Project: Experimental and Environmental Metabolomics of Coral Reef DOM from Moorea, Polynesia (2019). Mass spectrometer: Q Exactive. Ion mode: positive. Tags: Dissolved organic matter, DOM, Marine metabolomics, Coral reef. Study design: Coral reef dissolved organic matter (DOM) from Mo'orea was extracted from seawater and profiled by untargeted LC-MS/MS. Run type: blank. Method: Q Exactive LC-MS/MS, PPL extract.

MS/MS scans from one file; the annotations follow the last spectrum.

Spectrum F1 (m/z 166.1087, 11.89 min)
83.061	0.03
107.060	0.04
123.074	0.02
123.092	0.02
124.087	0.53 <C6H10N3+ loss of CH2N2>
125.082	1.00 <C5H9N4+ loss of C2H3N>
148.087	0.03
149.082	0.16 <C7H9N4+ loss of NH3>
166.109	0.27 <C7H12N5+ precursor>
Spectrum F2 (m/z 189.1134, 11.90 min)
107.061	0.85 <C6H7N2+ loss of C4H6N2>
108.068	0.02
121.076	0.02
148.087	1.00 <C8H10N3+ loss of C2H3N>
149.095	0.03
162.103	0.02
174.077	0.03
189.114	0.44 <C10H13N4+ precursor>
Spectrum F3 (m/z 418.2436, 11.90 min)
83.049	0.06 <C5H7O+>
101.060	0.23 <C5H9O2+>
111.044	0.56 <C6H7O2+>
129.055	0.59 <C6H9O3+>
147.065	0.28 <C6H11O4+>
183.102	0.24 <C10H15O3+>
201.112	1.00 <C10H17O4+>
255.160	0.06 <C14H23O4+ loss of C6H13NO4>
311.148	0.03
329.160	0.12 <C16H25O7+ loss of C4H11NO>
401.217	0.31 <C20H33O8+ loss of NH3>
Spectrum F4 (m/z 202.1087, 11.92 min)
79.029	0.10 <C4H3N2+ loss of C6H9N3>
93.045	0.10 <C5H5N2+ loss of C5H7N3>
120.056	0.20 <C6H6N3+ loss of C4H6N2>
121.064	0.05
122.071	0.02
134.071	0.06 <C7H8N3+ loss of C3H4N2>
136.087	0.03
150.066	0.02
161.082	1.00 <C8H9N4+ loss of C2H3N>
162.090	0.04
175.098	0.05 <C9H11N4+ loss of HCN>
179.093	0.17
202.109	0.45 <C10H12N5+ precursor>
Spectrum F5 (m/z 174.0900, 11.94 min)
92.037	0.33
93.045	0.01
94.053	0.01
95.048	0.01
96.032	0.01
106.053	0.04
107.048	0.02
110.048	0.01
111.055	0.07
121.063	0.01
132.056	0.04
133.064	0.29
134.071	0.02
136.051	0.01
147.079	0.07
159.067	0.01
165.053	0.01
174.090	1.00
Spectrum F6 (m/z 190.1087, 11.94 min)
80.050	0.11 <C5H6N+ loss of C4H6N4>
81.045	0.04
85.040	0.07
107.061	0.05 <C6H7N2+ loss of C3H5N3>
108.056	0.09 <C5H6N3+ loss of C4H6N2>
108.064	0.04
110.071	0.03
122.071	0.05 <C6H8N3+ loss of C3H4N2>
124.087	0.08 <C6H10N3+ loss of C3H2N2>
132.056	0.04
147.067	0.03
148.074	0.03
148.087	0.06 <C8H10N3+ loss of CH2N2>
148.996	0.02
149.082	1.00 <C7H9N4+ loss of C2H3N>
150.090	0.06
163.098	0.04
167.007	0.02
173.082	0.07 <C9H9N4+ loss of NH3>
190.108	0.20 <C9H12N5+ precursor>
Spectrum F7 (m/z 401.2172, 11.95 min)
83.049	0.09 <C5H7O+>
101.060	0.32 <C5H9O2+>
111.044	0.66 <C6H7O2+>
129.055	0.70 <C6H9O3+>
147.065	0.39 <C6H11O4+>
183.102	0.28 <C10H15O3+>
201.112	1.00 <C10H17O4+>
255.159	0.06 <C14H23O4+ loss of C6H10O4>
329.161	0.04
401.219	0.04 <C20H33O8+ precursor>
Spectrum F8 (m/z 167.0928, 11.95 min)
109.076	0.03
124.087	0.02
125.082	1.00 <C5H9N4+ loss of C2H2O>
150.103	0.05
167.093	0.12 <C7H11N4O+ precursor>
Spectrum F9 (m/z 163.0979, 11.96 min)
81.045	0.31 <C4H5N2+ loss of C4H6N2>
82.053	0.32
95.060	0.12 <C5H7N2+ loss of C3H4N2>
97.076	0.19 <C5H9N2+ loss of C3H2N2>
98.072	0.02
120.056	0.02
121.076	0.05 <C7H9N2+ loss of CH2N2>
122.071	1.00 <C6H8N3+ loss of C2H3N>
123.079	0.32
136.087	0.45 <C7H10N3+ loss of HCN>
140.082	0.13
146.071	0.02
163.098	0.98 <C8H11N4+ precursor>
Spectrum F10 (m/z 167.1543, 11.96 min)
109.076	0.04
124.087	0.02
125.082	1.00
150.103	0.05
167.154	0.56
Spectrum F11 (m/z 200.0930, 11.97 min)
77.014	0.04
81.045	0.04
90.977	0.08
93.045	0.03
105.045	0.05 <C6H5N2+ loss of C4H5N3>
108.056	0.02
109.040	0.24
118.040	0.53 <C6H4N3+ loss of C4H6N2>
119.048	0.03
120.055	0.04
121.064	0.04
122.071	0.04 <C6H8N3+ loss of C4H2N2>
126.066	0.03
132.056	0.18 <C7H6N3+ loss of C3H4N2>
133.064	0.21
136.051	0.61
146.071	0.02
150.066	0.03
158.071	0.04
159.067	0.89 <C8H7N4+ loss of C2H3N>
160.074	1.00
171.181	0.02
173.083	0.13 <C9H9N4+ loss of HCN>
177.077	0.06
183.068	0.02
200.093	0.79 <C10H10N5+ precursor>
Spectrum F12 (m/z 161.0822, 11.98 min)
79.029	0.14 <C4H3N2+ loss of C4H6N2>
93.045	0.19 <C5H5N2+ loss of C3H4N2>
95.060	0.03
96.045	0.03
107.061	0.03
111.055	0.02
119.061	0.04
120.056	0.66 <C6H6N3+ loss of C2H3N>
121.064	0.94
134.072	0.13 <C7H8N3+ loss of HCN>
138.066	0.14
161.082	1.00 <C8H9N4+ precursor>

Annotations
F1 (166.1087): Ion formula probably C7H12N5+.
F2 (189.1134): Ion formula C10H13N4+; adduct and structure open. (p = 0.99)
F3 (418.2436): Ion formula C20H36NO8+; adduct and structure open. (p = 1.00)
F4 (202.1087): Ion formula C10H12N5+; adduct and structure open.
F5 (174.0900): Unassigned.
F6 (190.1087): Ion formula C9H12N5+; adduct and structure open.
F7 (401.2172): Ion formula C20H33O8+; adduct and structure open. Likely class: Carboxylic acids and derivatives. (p = 1.00)
F8 (167.0928): C7H11N4O+; most likely C7H10N4O as [M+H]+. No structure assigned. Likely class: Organonitrogen compounds.
Candidates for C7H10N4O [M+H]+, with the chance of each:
- CC(=O)Nc1nc(C)nc(C)n1 (in silico), p=6%
- CC(=O)Nc1nnc(C)c(C)n1 (in silico), p=5%
- N-[6-(methylamino)pyrimidin-4-yl]acetamide, CNc1cc(NC(C)=O)ncn1, p=4%
- not listed, p=85%
F9 (163.0979): Ion formula C8H11N4+; adduct and structure open. (p = 1.00)
F10 (167.1543): Unassigned.
F11 (200.0930): Ion formula C10H10N5+; adduct and structure open.
F12 (161.0822): Ion formula C8H9N4+; adduct and structure open.
